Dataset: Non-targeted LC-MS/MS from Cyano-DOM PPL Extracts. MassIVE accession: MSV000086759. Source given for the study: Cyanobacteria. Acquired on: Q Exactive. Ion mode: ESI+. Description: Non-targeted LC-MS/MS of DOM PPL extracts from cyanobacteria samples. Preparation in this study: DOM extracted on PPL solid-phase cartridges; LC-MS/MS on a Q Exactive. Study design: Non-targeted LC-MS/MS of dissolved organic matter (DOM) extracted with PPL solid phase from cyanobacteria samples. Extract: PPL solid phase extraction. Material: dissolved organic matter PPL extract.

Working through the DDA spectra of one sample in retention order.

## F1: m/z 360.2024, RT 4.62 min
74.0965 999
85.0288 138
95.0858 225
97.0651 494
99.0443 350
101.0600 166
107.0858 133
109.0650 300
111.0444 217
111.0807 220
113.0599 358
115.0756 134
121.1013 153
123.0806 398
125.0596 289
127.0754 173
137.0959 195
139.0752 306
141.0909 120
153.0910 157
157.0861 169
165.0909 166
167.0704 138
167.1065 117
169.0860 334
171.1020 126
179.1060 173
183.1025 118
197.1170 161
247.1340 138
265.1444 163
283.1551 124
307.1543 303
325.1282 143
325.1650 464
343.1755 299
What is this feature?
Ion formula C17H30NO7+; adduct and structure open. Confidence 0.97.
Peaks:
343.1755 C17H27O7+ loss of NH3
325.1650 C17H25O6+ loss of H2O + NH3
307.1543 C17H23O5+ loss of 2 H2O + NH3
283.1551 C15H23O5+ loss of C2H7NO2
265.1444 C15H21O4+ loss of C2H9NO3
247.1340 C15H19O3+ loss of C2H11NO4
197.1170 C11H17O3+ loss of C6H13NO4
183.1025 C10H15O3+ loss of C7H15NO4
179.1060 C11H15O2+ loss of C6H15NO5
171.1020 C9H15O3+ loss of C8H15NO4
169.0860 C9H13O3+ loss of C8H17NO4
167.1065 C10H15O2+ loss of C7H15NO5
167.0704 C9H11O3+ loss of C8H19NO4
165.0909 C10H13O2+ loss of C7H17NO5
157.0861 C8H13O3+
153.0910 C9H13O2+
141.0909 C8H13O2+
139.0752 C8H11O2+
137.0959 C9H13O+
127.0754 C7H11O2+
125.0596 C7H9O2+
123.0806 C8H11O+
121.1013 C9H13+
115.0756 C6H11O2+
113.0599 C6H9O2+
111.0807 C7H11O+
111.0444 C6H7O2+
109.0650 C7H9O+
107.0858 C8H11+
101.0600 C5H9O2+
99.0443 C5H7O2+
97.0651 C6H9O+
95.0858 C7H11+
85.0288 C4H5O2+

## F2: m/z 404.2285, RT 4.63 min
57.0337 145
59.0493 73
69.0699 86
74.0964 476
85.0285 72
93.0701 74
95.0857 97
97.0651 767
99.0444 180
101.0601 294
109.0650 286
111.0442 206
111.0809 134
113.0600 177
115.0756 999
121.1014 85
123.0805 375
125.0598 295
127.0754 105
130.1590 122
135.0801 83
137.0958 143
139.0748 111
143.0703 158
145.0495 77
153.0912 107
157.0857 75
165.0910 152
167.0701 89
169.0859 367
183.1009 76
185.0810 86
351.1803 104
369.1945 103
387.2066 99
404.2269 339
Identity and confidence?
Ion formula C19H34NO8+; adduct and structure open. Confidence 0.92.
Peaks:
404.2269 C19H34NO8+ precursor
351.1803 C19H27O6+ loss of 2 H2O + NH3
185.0810 C9H13O4+
183.1009 C10H15O3+
169.0859 C9H13O3+
167.0701 C9H11O3+
165.0910 C10H13O2+
157.0857 C8H13O3+
153.0912 C9H13O2+
145.0495 C6H9O4+
143.0703 C7H11O3+
139.0748 C8H11O2+
137.0958 C9H13O+
135.0801 C9H11O+
127.0754 C7H11O2+
125.0598 C7H9O2+
123.0805 C8H11O+
121.1014 C9H13+
115.0756 C6H11O2+
113.0600 C6H9O2+
111.0809 C7H11O+
111.0442 C6H7O2+
109.0650 C7H9O+
101.0601 C5H9O2+
99.0444 C5H7O2+
97.0651 C6H9O+
95.0857 C7H11+
93.0701 C7H9+
85.0285 C4H5O2+
69.0699 C5H9+
59.0493 C3H7O+
57.0337 C3H5O+

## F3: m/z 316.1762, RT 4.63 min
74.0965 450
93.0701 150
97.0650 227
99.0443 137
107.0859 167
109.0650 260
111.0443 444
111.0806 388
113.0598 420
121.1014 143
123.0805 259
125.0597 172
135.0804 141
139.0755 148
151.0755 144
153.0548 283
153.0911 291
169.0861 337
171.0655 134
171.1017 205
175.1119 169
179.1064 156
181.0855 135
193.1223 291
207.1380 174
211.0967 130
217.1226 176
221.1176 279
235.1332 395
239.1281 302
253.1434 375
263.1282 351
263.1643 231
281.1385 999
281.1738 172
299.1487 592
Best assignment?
Ion formula C15H26NO6+; adduct and structure open. Confidence 1.00.
Peaks:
299.1487 C15H23O6+ loss of NH3
281.1385 C15H21O5+ loss of H2O + NH3
263.1282 C15H19O4+ loss of 2 H2O + NH3
253.1434 C14H21O4+ loss of CH5NO2
239.1281 C13H19O4+ loss of C2H7NO2
235.1332 C14H19O3+ loss of CH7NO3
221.1176 C13H17O3+ loss of C2H9NO3
217.1226 C14H17O2+ loss of CH9NO4
211.0967 C11H15O4+ loss of C4H11NO2
207.1380 C13H19O2+ loss of C2H7NO4
193.1223 C12H17O2+ loss of C3H9NO4
181.0855 C10H13O3+ loss of C5H13NO3
179.1064 C11H15O2+ loss of C4H11NO4
175.1119 C12H15O+ loss of C3H11NO5
171.1017 C9H15O3+ loss of C6H11NO3
171.0655 C8H11O4+ loss of C7H15NO2
169.0861 C9H13O3+ loss of C6H13NO3
153.0911 C9H13O2+ loss of C6H13NO4
153.0548 C8H9O3+ loss of C7H17NO3
151.0755 C9H11O2+ loss of C6H15NO4
139.0755 C8H11O2+ loss of C7H15NO4
135.0804 C9H11O+ loss of C6H15NO5
125.0597 C7H9O2+ loss of C8H17NO4
123.0805 C8H11O+ loss of C7H15NO5
121.1014 C9H13+ loss of C6H13NO6
113.0598 C6H9O2+
111.0806 C7H11O+
111.0443 C6H7O2+
109.0650 C7H9O+
107.0859 C8H11+
99.0443 C5H7O2+
97.0650 C6H9O+
93.0701 C7H9+

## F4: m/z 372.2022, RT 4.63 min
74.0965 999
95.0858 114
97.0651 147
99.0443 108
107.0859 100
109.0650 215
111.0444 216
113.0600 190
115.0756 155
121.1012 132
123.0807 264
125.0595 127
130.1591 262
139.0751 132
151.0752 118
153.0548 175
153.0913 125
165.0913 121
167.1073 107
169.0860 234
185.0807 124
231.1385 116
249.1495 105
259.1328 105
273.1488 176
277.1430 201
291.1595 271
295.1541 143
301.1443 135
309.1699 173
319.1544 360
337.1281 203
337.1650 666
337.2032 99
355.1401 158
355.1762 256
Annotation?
Ion formula C18H30NO7+; adduct and structure open. Confidence 0.99.
Peaks:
355.1762 C18H27O7+ loss of NH3
337.1650 C18H25O6+ loss of H2O + NH3
319.1544 C18H23O5+ loss of 2 H2O + NH3
309.1699 C17H25O5+ loss of CH5NO2
301.1443 C18H21O4+ loss of H9NO3
295.1541 C16H23O5+ loss of C2H7NO2
291.1595 C17H23O4+ loss of CH7NO3
277.1430 C16H21O4+ loss of C2H9NO3
273.1488 C17H21O3+ loss of CH9NO4
259.1328 C16H19O3+ loss of C2H11NO4
249.1495 C15H21O3+ loss of C3H9NO4
231.1385 C15H19O2+ loss of C3H11NO5
185.0807 C9H13O4+ loss of C9H17NO3
169.0860 C9H13O3+
167.1073 C10H15O2+
165.0913 C10H13O2+
153.0913 C9H13O2+
153.0548 C8H9O3+
151.0752 C9H11O2+
139.0751 C8H11O2+
125.0595 C7H9O2+
123.0807 C8H11O+
121.1012 C9H13+
115.0756 C6H11O2+
113.0600 C6H9O2+
111.0444 C6H7O2+
109.0650 C7H9O+
107.0859 C8H11+
99.0443 C5H7O2+
97.0651 C6H9O+
95.0858 C7H11+

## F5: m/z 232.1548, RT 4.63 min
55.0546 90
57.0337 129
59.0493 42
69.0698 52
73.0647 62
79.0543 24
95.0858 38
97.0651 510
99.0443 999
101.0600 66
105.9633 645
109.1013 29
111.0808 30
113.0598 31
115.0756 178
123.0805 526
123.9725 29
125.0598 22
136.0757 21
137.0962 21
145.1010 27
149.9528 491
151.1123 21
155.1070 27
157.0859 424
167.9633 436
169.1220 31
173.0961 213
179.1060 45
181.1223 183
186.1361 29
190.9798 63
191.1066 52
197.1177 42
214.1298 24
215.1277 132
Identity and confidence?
Likely formula C11H18O4 ([M+NH4]+, ion C11H22NO4+). Confidence 0.97.
Peaks:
215.1277 C11H19O4+ loss of NH3
197.1177 C11H17O3+ loss of H2O + NH3
179.1060 C11H15O2+ loss of 2 H2O + NH3
157.0859 C8H13O3+ loss of C3H9NO
123.0805 C8H11O+ loss of C3H11NO3
115.0756 C6H11O2+ loss of C5H11NO2
101.0600 C5H9O2+ loss of C6H13NO2
99.0443 C5H7O2+ loss of C6H15NO2
97.0651 C6H9O+ loss of C5H13NO3
73.0647 C4H9O+ loss of C7H13NO3
69.0698 C5H9+ loss of C6H13NO4
59.0493 C3H7O+ loss of C8H15NO3
57.0337 C3H5O+ loss of C8H17NO3
55.0546 C4H7+ loss of C7H15NO4

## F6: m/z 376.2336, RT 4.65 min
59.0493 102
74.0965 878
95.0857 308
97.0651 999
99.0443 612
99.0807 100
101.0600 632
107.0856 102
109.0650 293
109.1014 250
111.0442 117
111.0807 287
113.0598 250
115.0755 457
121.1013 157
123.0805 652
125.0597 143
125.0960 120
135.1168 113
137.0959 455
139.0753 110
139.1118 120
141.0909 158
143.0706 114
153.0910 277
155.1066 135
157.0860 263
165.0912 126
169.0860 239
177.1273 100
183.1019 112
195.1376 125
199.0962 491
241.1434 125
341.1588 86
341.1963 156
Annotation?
Ion formula C18H34NO7+; adduct and structure open. Confidence 0.98.
Peaks:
341.1963 C18H29O6+ loss of H2O + NH3
241.1434 C13H21O4+ loss of C5H13NO3
199.0962 C10H15O4+ loss of C8H19NO3
195.1376 C12H19O2+ loss of C6H15NO5
183.1019 C10H15O3+ loss of C8H19NO4
177.1273 C12H17O+ loss of C6H17NO6
169.0860 C9H13O3+
165.0912 C10H13O2+
157.0860 C8H13O3+
155.1066 C9H15O2+
153.0910 C9H13O2+
143.0706 C7H11O3+
141.0909 C8H13O2+
139.1118 C9H15O+
139.0753 C8H11O2+
137.0959 C9H13O+
135.1168 C10H15+
125.0960 C8H13O+
125.0597 C7H9O2+
123.0805 C8H11O+
121.1013 C9H13+
115.0755 C6H11O2+
113.0598 C6H9O2+
111.0807 C7H11O+
111.0442 C6H7O2+
109.1014 C8H13+
109.0650 C7H9O+
107.0856 C8H11+
101.0600 C5H9O2+
99.0807 C6H11O+
99.0443 C5H7O2+
97.0651 C6H9O+
95.0857 C7H11+
59.0493 C3H7O+

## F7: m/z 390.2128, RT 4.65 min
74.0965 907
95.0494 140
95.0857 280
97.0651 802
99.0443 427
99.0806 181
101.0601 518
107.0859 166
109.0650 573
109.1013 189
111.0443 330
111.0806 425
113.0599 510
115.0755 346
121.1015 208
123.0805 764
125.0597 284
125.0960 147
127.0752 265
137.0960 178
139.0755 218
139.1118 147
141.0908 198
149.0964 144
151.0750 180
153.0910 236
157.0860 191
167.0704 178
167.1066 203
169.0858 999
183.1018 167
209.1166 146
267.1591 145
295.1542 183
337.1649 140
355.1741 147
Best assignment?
Ion formula C18H32NO8+; adduct and structure open. Confidence 0.91.
Peaks:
355.1741 C18H27O7+ loss of H2O + NH3
337.1649 C18H25O6+ loss of 2 H2O + NH3
295.1542 C16H23O5+ loss of C2H9NO3
267.1591 C15H23O4+ loss of C3H9NO4
209.1166 C12H17O3+ loss of C6H15NO5
183.1018 C10H15O3+
169.0858 C9H13O3+
167.1066 C10H15O2+
167.0704 C9H11O3+
157.0860 C8H13O3+
153.0910 C9H13O2+
151.0750 C9H11O2+
149.0964 C10H13O+
141.0908 C8H13O2+
139.1118 C9H15O+
139.0755 C8H11O2+
137.0960 C9H13O+
127.0752 C7H11O2+
125.0960 C8H13O+
125.0597 C7H9O2+
123.0805 C8H11O+
121.1015 C9H13+
115.0755 C6H11O2+
113.0599 C6H9O2+
111.0806 C7H11O+
111.0443 C6H7O2+
109.1013 C8H13+
109.0650 C7H9O+
107.0859 C8H11+
101.0601 C5H9O2+
99.0806 C6H11O+
99.0443 C5H7O2+
97.0651 C6H9O+
95.0857 C7H11+
95.0494 C6H7O+

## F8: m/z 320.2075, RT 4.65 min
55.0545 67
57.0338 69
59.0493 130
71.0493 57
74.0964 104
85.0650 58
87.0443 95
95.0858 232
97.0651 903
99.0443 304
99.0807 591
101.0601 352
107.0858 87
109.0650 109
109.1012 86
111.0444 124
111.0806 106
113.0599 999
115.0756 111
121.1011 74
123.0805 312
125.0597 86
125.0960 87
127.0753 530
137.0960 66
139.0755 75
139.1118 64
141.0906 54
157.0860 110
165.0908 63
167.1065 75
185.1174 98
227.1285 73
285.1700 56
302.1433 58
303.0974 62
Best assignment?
Likely formula C15H26O6 ([M+NH4]+, ion C15H30NO6+). Confidence 0.97.
Peaks:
285.1700 C15H25O5+ loss of H2O + NH3
227.1285 C12H19O4+ loss of C3H11NO2
185.1174 C10H17O3+ loss of C5H13NO3
167.1065 C10H15O2+ loss of C5H15NO4
165.0908 C10H13O2+ loss of C5H17NO4
157.0860 C8H13O3+ loss of C7H17NO3
141.0906 C8H13O2+ loss of C7H17NO4
139.1118 C9H15O+ loss of C6H15NO5
139.0755 C8H11O2+ loss of C7H19NO4
137.0960 C9H13O+ loss of C6H17NO5
127.0753 C7H11O2+ loss of C8H19NO4
125.0960 C8H13O+ loss of C7H17NO5
125.0597 C7H9O2+ loss of C8H21NO4
123.0805 C8H11O+ loss of C7H19NO5
121.1011 C9H13+ loss of C6H17NO6
115.0756 C6H11O2+
113.0599 C6H9O2+
111.0806 C7H11O+
111.0444 C6H7O2+
109.1012 C8H13+
109.0650 C7H9O+
107.0858 C8H11+
101.0601 C5H9O2+
99.0807 C6H11O+
99.0443 C5H7O2+
97.0651 C6H9O+
95.0858 C7H11+
87.0443 C4H7O2+
85.0650 C5H9O+
71.0493 C4H7O+
59.0493 C3H7O+
57.0338 C3H5O+
55.0545 C4H7+
Candidates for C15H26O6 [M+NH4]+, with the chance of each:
CC1(C)OCC(C2OC(C)(C)OC2C2COC(C)(C)O2)O1: 0.21
something else: 0.79

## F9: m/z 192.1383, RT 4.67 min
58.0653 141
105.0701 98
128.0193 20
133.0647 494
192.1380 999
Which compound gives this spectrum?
Ion formula C12H18NO+; adduct and structure open. Confidence 0.91.
Peaks:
192.1380 C12H18NO+ precursor
133.0647 C9H9O+ loss of C3H9N
105.0701 C8H9+ loss of C4H9NO
58.0653 C3H8N+ loss of C9H10O
Candidates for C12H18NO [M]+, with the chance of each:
(4-acetylphenyl)methyl-trimethylazanium, CC(=O)c1ccc(C[N+](C)(C)C)cc1: 0.30
something else: 0.70

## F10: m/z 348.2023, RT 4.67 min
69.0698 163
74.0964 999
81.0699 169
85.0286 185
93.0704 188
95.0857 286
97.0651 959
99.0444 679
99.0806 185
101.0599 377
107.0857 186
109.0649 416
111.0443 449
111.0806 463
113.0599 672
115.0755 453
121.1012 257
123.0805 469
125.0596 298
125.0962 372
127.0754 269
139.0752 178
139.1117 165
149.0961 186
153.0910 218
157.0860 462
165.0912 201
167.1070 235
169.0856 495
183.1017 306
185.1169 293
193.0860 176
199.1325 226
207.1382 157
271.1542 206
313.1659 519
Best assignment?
Ion formula C16H30NO7+; adduct and structure open. Confidence 0.93.
Peaks:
313.1659 C16H25O6+ loss of H2O + NH3
271.1542 C14H23O5+ loss of C2H7NO2
207.1382 C13H19O2+ loss of C3H11NO5
199.1325 C11H19O3+ loss of C5H11NO4
185.1169 C10H17O3+ loss of C6H13NO4
183.1017 C10H15O3+ loss of C6H15NO4
169.0856 C9H13O3+ loss of C7H17NO4
167.1070 C10H15O2+ loss of C6H15NO5
165.0912 C10H13O2+ loss of C6H17NO5
157.0860 C8H13O3+ loss of C8H17NO4
153.0910 C9H13O2+ loss of C7H17NO5
149.0961 C10H13O+ loss of C6H17NO6
139.1117 C9H15O+
139.0752 C8H11O2+
127.0754 C7H11O2+
125.0962 C8H13O+
125.0596 C7H9O2+
123.0805 C8H11O+
121.1012 C9H13+
115.0755 C6H11O2+
113.0599 C6H9O2+
111.0806 C7H11O+
111.0443 C6H7O2+
109.0649 C7H9O+
107.0857 C8H11+
101.0599 C5H9O2+
99.0806 C6H11O+
99.0444 C5H7O2+
97.0651 C6H9O+
95.0857 C7H11+
93.0704 C7H9+
85.0286 C4H5O2+
81.0699 C6H9+
69.0698 C5H9+

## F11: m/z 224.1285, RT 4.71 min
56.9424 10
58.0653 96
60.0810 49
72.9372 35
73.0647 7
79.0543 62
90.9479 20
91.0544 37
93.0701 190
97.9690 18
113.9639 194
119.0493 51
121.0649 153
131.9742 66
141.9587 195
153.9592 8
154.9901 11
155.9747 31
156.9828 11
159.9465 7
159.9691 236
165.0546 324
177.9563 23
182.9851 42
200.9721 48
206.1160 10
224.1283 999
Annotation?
Ion formula C12H18NO3+; adduct and structure open. Confidence 1.00.
Peaks:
224.1283 C12H18NO3+ precursor
165.0546 C9H9O3+ loss of C3H9N
121.0649 C8H9O+ loss of C4H9NO2
119.0493 C8H7O+ loss of C4H11NO2
93.0701 C7H9+ loss of C5H9NO3
91.0544 C7H7+ loss of C5H11NO3
79.0543 C6H7+ loss of C6H11NO3
60.0810 C3H10N+ loss of C9H8O3
58.0653 C3H8N+ loss of C9H10O3

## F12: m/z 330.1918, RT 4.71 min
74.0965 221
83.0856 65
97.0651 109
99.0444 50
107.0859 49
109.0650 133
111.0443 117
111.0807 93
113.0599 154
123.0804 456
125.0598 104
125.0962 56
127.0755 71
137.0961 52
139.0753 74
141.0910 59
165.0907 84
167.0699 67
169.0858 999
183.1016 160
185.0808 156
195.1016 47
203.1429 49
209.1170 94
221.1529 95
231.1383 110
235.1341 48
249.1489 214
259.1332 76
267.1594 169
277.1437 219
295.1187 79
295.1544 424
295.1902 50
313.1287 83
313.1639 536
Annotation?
Ion formula C16H28NO6+; adduct and structure open. Confidence 1.00.
Peaks:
313.1639 C16H25O6+ loss of NH3
295.1544 C16H23O5+ loss of H2O + NH3
277.1437 C16H21O4+ loss of 2 H2O + NH3
267.1594 C15H23O4+ loss of CH5NO2
259.1332 C16H19O3+ loss of H9NO3
249.1489 C15H21O3+ loss of CH7NO3
235.1341 C14H19O3+ loss of C2H9NO3
231.1383 C15H19O2+ loss of CH9NO4
221.1529 C14H21O2+ loss of C2H7NO4
209.1170 C12H17O3+ loss of C4H11NO3
203.1429 C14H19O+ loss of C2H9NO5
195.1016 C11H15O3+ loss of C5H13NO3
185.0808 C9H13O4+ loss of C7H15NO2
183.1016 C10H15O3+ loss of C6H13NO3
169.0858 C9H13O3+ loss of C7H15NO3
167.0699 C9H11O3+ loss of C7H17NO3
165.0907 C10H13O2+ loss of C6H15NO4
141.0910 C8H13O2+ loss of C8H15NO4
139.0753 C8H11O2+ loss of C8H17NO4
137.0961 C9H13O+ loss of C7H15NO5
127.0755 C7H11O2+
125.0962 C8H13O+
125.0598 C7H9O2+
123.0804 C8H11O+
113.0599 C6H9O2+
111.0807 C7H11O+
111.0443 C6H7O2+
109.0650 C7H9O+
107.0859 C8H11+
99.0444 C5H7O2+
97.0651 C6H9O+
83.0856 C6H11+

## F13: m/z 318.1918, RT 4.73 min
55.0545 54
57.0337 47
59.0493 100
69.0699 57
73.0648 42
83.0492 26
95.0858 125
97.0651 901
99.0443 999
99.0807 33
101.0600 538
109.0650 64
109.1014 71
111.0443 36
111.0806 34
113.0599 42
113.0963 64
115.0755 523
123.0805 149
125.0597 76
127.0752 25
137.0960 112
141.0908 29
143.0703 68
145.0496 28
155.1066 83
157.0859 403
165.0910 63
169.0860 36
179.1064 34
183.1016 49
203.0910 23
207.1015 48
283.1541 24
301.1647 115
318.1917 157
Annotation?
Ion formula C15H28NO6+; adduct and structure open. Confidence 0.98.
Peaks:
318.1917 C15H28NO6+ precursor
301.1647 C15H25O6+ loss of NH3
207.1015 C12H15O3+ loss of C3H13NO3
183.1016 C10H15O3+ loss of C5H13NO3
165.0910 C10H13O2+ loss of C5H15NO4
157.0859 C8H13O3+ loss of C7H15NO3
155.1066 C9H15O2+ loss of C6H13NO4
143.0703 C7H11O3+ loss of C8H17NO3
137.0960 C9H13O+ loss of C6H15NO5
125.0597 C7H9O2+ loss of C8H19NO4
123.0805 C8H11O+ loss of C7H17NO5
115.0755 C6H11O2+
113.0963 C7H13O+
113.0599 C6H9O2+
109.1014 C8H13+
109.0650 C7H9O+
101.0600 C5H9O2+
99.0443 C5H7O2+
97.0651 C6H9O+
95.0858 C7H11+
73.0648 C4H9O+
69.0699 C5H9+
59.0493 C3H7O+
57.0337 C3H5O+
55.0545 C4H7+

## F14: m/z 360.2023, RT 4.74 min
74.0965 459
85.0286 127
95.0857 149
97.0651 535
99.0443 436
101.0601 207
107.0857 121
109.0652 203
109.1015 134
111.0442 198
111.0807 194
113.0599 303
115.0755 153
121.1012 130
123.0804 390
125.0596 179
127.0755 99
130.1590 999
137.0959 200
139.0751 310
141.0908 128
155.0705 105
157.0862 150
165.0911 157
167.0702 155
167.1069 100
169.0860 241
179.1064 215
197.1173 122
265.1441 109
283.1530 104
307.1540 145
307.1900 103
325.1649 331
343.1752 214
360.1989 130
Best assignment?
Ion formula C17H30NO7+; adduct and structure open. Confidence 0.97.
Peaks:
360.1989 C17H30NO7+ precursor
343.1752 C17H27O7+ loss of NH3
325.1649 C17H25O6+ loss of H2O + NH3
307.1540 C17H23O5+ loss of 2 H2O + NH3
283.1530 C15H23O5+ loss of C2H7NO2
265.1441 C15H21O4+ loss of C2H9NO3
197.1173 C11H17O3+ loss of C6H13NO4
179.1064 C11H15O2+ loss of C6H15NO5
169.0860 C9H13O3+ loss of C8H17NO4
167.1069 C10H15O2+ loss of C7H15NO5
167.0702 C9H11O3+ loss of C8H19NO4
165.0911 C10H13O2+ loss of C7H17NO5
157.0862 C8H13O3+
155.0705 C8H11O3+
141.0908 C8H13O2+
139.0751 C8H11O2+
137.0959 C9H13O+
127.0755 C7H11O2+
125.0596 C7H9O2+
123.0804 C8H11O+
121.1012 C9H13+
115.0755 C6H11O2+
113.0599 C6H9O2+
111.0807 C7H11O+
111.0442 C6H7O2+
109.1015 C8H13+
109.0652 C7H9O+
107.0857 C8H11+
101.0601 C5H9O2+
99.0443 C5H7O2+
97.0651 C6H9O+
95.0857 C7H11+
85.0286 C4H5O2+

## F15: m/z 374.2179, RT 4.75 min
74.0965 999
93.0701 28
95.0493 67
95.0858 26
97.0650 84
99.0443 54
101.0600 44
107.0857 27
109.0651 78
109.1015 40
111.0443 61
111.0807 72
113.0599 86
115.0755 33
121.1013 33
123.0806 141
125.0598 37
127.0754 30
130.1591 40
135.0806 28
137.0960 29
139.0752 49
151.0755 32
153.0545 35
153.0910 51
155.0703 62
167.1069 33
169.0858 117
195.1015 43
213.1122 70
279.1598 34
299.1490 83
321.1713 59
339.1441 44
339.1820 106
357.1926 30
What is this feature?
Ion formula C18H32NO7+; adduct and structure open. Confidence 0.93.
Peaks:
339.1820 C18H27O6+ loss of H2O + NH3
321.1713 C18H25O5+ loss of 2 H2O + NH3
299.1490 C15H23O6+ loss of C3H9NO
213.1122 C11H17O4+ loss of C7H15NO3
195.1015 C11H15O3+ loss of C7H17NO4
169.0858 C9H13O3+
155.0703 C8H11O3+
153.0910 C9H13O2+
139.0752 C8H11O2+
123.0806 C8H11O+
113.0599 C6H9O2+
111.0807 C7H11O+
111.0443 C6H7O2+
109.1015 C8H13+
109.0651 C7H9O+
101.0600 C5H9O2+
99.0443 C5H7O2+
97.0650 C6H9O+
95.0493 C6H7O+

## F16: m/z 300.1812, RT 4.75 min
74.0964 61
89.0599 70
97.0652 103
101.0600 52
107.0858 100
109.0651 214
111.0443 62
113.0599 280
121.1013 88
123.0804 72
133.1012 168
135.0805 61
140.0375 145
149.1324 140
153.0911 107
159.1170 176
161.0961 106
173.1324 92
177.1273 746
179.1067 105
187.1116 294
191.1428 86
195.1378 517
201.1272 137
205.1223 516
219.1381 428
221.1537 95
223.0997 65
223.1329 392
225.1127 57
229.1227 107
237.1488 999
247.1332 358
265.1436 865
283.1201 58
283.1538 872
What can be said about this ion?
Ion formula C15H26NO5+; adduct and structure open. Confidence 1.00.
Peaks:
283.1538 C15H23O5+ loss of NH3
265.1436 C15H21O4+ loss of H2O + NH3
247.1332 C15H19O3+ loss of 2 H2O + NH3
237.1488 C14H21O3+ loss of CH5NO2
229.1227 C15H17O2+ loss of H9NO3
225.1127 C12H17O4+ loss of C3H9NO
223.1329 C13H19O3+ loss of C2H7NO2
221.1537 C14H21O2+ loss of CH5NO3
219.1381 C14H19O2+ loss of CH7NO3
205.1223 C13H17O2+ loss of C2H9NO3
201.1272 C14H17O+ loss of CH9NO4
195.1378 C12H19O2+ loss of C3H7NO3
191.1428 C13H19O+ loss of C2H7NO4
187.1116 C13H15O+ loss of C2H11NO4
179.1067 C11H15O2+ loss of C4H11NO3
177.1273 C12H17O+ loss of C3H9NO4
173.1324 C13H17+ loss of C2H9NO5
161.0961 C11H13O+ loss of C4H13NO4
159.1170 C12H15+ loss of C3H11NO5
153.0911 C9H13O2+ loss of C6H13NO3
149.1324 C11H17+ loss of C4H9NO5
135.0805 C9H11O+ loss of C6H15NO4
133.1012 C10H13+ loss of C5H13NO5
123.0804 C8H11O+ loss of C7H15NO4
121.1013 C9H13+ loss of C6H13NO5
113.0599 C6H9O2+ loss of C9H17NO3
111.0443 C6H7O2+ loss of C9H19NO3
109.0651 C7H9O+ loss of C8H17NO4
107.0858 C8H11+ loss of C7H15NO5
101.0600 C5H9O2+ loss of C10H17NO3
97.0652 C6H9O+
89.0599 C4H9O2+

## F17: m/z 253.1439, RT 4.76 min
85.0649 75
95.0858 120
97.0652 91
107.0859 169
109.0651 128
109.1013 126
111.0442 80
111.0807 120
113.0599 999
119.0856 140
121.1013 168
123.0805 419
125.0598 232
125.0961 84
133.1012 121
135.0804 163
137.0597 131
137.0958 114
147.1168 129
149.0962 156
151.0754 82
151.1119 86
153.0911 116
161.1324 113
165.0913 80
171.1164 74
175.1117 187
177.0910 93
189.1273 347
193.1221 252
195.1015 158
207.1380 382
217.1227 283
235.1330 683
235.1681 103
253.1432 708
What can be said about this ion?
Level 3: related to the [M+H-H2O]+ ion of artemisinin, CC1CCC2C(C)C(=O)OC3OC4(C)CCC1C32OO4, with -C (-12.0000 Da). Ion formula C14H21O4+. The scaffold is a hypothesis.
Peaks:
253.1432 C14H21O4+ precursor
235.1330 C14H19O3+ loss of H2O
217.1227 C14H17O2+ loss of 2 H2O
207.1380 C13H19O2+ loss of CH2O2
195.1015 C11H15O3+ loss of C3H6O
193.1221 C12H17O2+ loss of C2H4O2
189.1273 C13H17O+ loss of CH2O2 + H2O
177.0910 C11H13O2+ loss of C3H8O2
175.1117 C12H15O+ loss of C2H6O3
171.1164 C13H15+ loss of CH6O4
165.0913 C10H13O2+ loss of C4H8O2
161.1324 C12H17+ loss of C2H4O4
153.0911 C9H13O2+ loss of C5H8O2
151.1119 C10H15O+ loss of C4H6O3
151.0754 C9H11O2+ loss of C5H10O2
149.0962 C10H13O+ loss of C4H8O3
147.1168 C11H15+ loss of C3H6O4
137.0958 C9H13O+ loss of C5H8O3
135.0804 C9H11O+ loss of C5H10O3
133.1012 C10H13+ loss of C4H8O4
125.0598 C7H9O2+ loss of C7H12O2
123.0805 C8H11O+ loss of C6H10O3
121.1013 C9H13+ loss of C5H8O4
119.0856 C9H11+ loss of C5H10O4
113.0599 C6H9O2+ loss of C8H12O2
111.0807 C7H11O+ loss of C7H10O3
109.1013 C8H13+ loss of C6H8O4
109.0651 C7H9O+ loss of C7H12O3
107.0859 C8H11+ loss of C6H10O4
97.0652 C6H9O+ loss of C8H12O3
95.0858 C7H11+ loss of C7H10O4
85.0649 C5H9O+ loss of C9H12O3

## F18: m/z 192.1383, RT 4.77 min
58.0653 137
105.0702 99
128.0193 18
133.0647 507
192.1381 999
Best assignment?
Ion formula C12H18NO+; adduct and structure open. Confidence 0.91.
Peaks:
192.1381 C12H18NO+ precursor
133.0647 C9H9O+ loss of C3H9N
105.0702 C8H9+ loss of C4H9NO
58.0653 C3H8N+ loss of C9H10O
Candidates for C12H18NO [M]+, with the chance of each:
(4-acetylphenyl)methyl-trimethylazanium, CC(=O)c1ccc(C[N+](C)(C)C)cc1: 0.30
something else: 0.70
